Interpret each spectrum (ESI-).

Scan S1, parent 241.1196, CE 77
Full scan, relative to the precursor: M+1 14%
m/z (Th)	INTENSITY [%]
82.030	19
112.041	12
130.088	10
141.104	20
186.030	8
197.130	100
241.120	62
Likely formula C11H18N2O4 ([M-H]-, ion C11H17N2O4-). RT 3.3 min.
Peaks: 241.120 C11H17N2O4- precursor; 197.130 C10H17N2O2- (loss of CO2); 141.104 C7H13N2O-; 130.088 C6H12NO2-; 112.041 C5H6NO2-; 82.030 C4H4NO-
Chance of each structure for C11H18N2O4 [M-H]-: Pyroglutamylleucine, CC(C)CC(NC(=O)C1CCC(=O)N1)C(=O)O 41%; PyroglutamylIsoleucine, CCC(C)C(NC(=O)C1CCC(=O)N1)C(=O)O 28%; 2-[(5-oxopyrrolidine-2-carbonyl)amino]hexanoic acid, CCCCC(NC(=O)C1CCC(=O)N1)C(=O)O 5%; other 26%

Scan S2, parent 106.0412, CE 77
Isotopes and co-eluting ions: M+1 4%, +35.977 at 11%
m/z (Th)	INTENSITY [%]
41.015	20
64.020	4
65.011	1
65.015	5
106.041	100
Ion formula C5H4N3-; adduct and structure open. RT 3.3 min.
Peaks: 106.041 C5H4N3- precursor; 65.015 C3HN2- (loss of C2H3N); 64.020 C4H2N- (loss of CH2N2)

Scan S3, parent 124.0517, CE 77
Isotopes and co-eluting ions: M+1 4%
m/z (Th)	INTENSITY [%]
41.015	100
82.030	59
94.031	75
Ion formula C5H6N3O-; adduct and structure open. RT 3.2 min.
Peaks: 82.030 C4H4NO- (loss of CH2N2)

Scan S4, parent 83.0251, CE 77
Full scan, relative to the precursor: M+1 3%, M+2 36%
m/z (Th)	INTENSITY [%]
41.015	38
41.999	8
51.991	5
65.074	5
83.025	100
Ion formula C3H3N2O-; adduct and structure open. RT 3.2 min.
Peaks: 83.025 C3H3N2O- precursor; 41.999 CNO- (loss of C2H3N)
Chance of each structure for C3H4N2O [M-H]-: 1,3-Dihydroimidazol-2-one, O=c1[nH]cc[nH]1 28%; 4H-1,3-oxazol-5-imine, N=C1CN=CO1 5%; Cyanoacetamide, N#CCC(N)=O 4%; other 63%

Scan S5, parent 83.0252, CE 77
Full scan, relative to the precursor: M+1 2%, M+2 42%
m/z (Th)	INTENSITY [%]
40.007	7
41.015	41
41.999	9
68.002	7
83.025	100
Likely formula C3H4N2O ([M-H]-, ion C3H3N2O-). RT 3.3 min.
Peaks: 83.025 C3H3N2O- precursor; 68.002 C2N2O-•; 41.999 CNO- (loss of C2H3N)
Chance of each structure for C3H4N2O [M-H]-: N-cyanoacetamide, CC(=O)NC#N 43%; other 57%

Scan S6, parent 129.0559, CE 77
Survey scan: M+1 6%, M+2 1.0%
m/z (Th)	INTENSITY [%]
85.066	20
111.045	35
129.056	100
Likely formula C6H10O3 ([M-H]-, ion C6H9O3-). RT 3.3 min.
Peaks: 129.056 C6H9O3- precursor; 111.045 C6H7O2- (loss of H2O); 85.066 C5H9O- (loss of CO2)
Chance of each structure for C6H10O3 [M-H]-: 6-Oxohexanoic acid, O=CCCCCC(=O)O 8%; 4-keto-n-caproic acid, CCC(=O)CCC(=O)O 5%; 2-methyl-4-oxopentanoic acid, CC(=O)CC(C)C(=O)O 3%; other 84%

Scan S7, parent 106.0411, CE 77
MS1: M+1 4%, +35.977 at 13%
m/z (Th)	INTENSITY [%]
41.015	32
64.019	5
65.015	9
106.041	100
Likely formula C5H5N3 ([M-H]-, ion C5H4N3-). RT 3.2 min.
Peaks: 106.041 C5H4N3- precursor; 65.015 C3HN2- (loss of C2H3N); 64.019 C4H2N- (loss of CH2N2)
Chance of each structure for C5H5N3 [M-H]-: 5-ethynyl-1H-imidazol-2-amine, C#Cc1cnc(N)[nH]1 11%; CC(CC#N)=NC#N (in silico) 4%; other 85%

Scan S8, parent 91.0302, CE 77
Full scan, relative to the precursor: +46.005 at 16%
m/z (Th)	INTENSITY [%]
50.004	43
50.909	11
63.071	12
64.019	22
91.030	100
Likely formula C5H4N2 ([M-H]-, ion C5H3N2-). RT 3.3 min.
Peaks: 91.030 C5H3N2- precursor; 64.019 C4H2N- (loss of HCN); 50.004 C3N- (loss of C2H3N)
Chance of each structure for C5H4N2 [M-H]-: Pyrrole-2-carbonitrile, N#Cc1ccc[nH]1 43%; 1H-pyrrole-3-carbonitrile, N#Cc1cc[nH]c1 7%; 5-azabicyclo[2.1.0]pent-1-ene-2-carbonitrile, N#CC1=C2NC2C1 3%; other 47%

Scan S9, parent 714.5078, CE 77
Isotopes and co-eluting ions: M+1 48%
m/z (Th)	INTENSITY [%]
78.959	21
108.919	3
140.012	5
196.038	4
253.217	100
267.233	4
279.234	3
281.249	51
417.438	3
Fragments are those of a phosphatidylethanolamine. Mass fits PE 16:1_18:1, C39H74NO8P, as [M-H]-. RT 3.2 min.
Peaks: 281.249 C18H33O2-; 267.233 C17H31O2-; 253.217 C16H29O2-; 140.012 C2H7NO4P-; 78.959 O3P-

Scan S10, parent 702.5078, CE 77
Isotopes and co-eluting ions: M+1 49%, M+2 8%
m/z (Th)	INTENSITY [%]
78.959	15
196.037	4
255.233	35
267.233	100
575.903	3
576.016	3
PE 16:0_17:1, C38H74NO8P, [M-H]-; phosphatidylethanolamine by its class-specific fragments. RT 3.3 min.
Peaks: 267.233 C17H31O2-; 255.233 C16H31O2-; 196.037 C5H11NO5P-; 78.959 O3P-

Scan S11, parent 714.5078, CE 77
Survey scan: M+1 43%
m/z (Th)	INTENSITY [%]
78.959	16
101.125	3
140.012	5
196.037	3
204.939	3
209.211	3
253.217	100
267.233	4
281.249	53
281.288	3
PE 16:1_18:1, C39H74NO8P, [M-H]-; phosphatidylethanolamine by its class-specific fragments. RT 3.3 min.
Peaks: 281.249 C18H33O2-; 253.217 C16H29O2-; 140.012 C2H7NO4P-; 78.959 O3P-

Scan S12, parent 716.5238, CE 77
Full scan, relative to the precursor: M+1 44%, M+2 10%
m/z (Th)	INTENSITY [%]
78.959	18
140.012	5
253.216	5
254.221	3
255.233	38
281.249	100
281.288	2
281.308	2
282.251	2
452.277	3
phosphatidylethanolamine; PE 16:0_18:1; C39H76NO8P; [M-H]-. RT 3.3 min.
Peaks: 281.249 C18H33O2-; 255.233 C16H31O2-; 140.012 C2H7NO4P-; 78.959 O3P-

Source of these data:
Instrument: Thermo Orbitrap Exploris 240
This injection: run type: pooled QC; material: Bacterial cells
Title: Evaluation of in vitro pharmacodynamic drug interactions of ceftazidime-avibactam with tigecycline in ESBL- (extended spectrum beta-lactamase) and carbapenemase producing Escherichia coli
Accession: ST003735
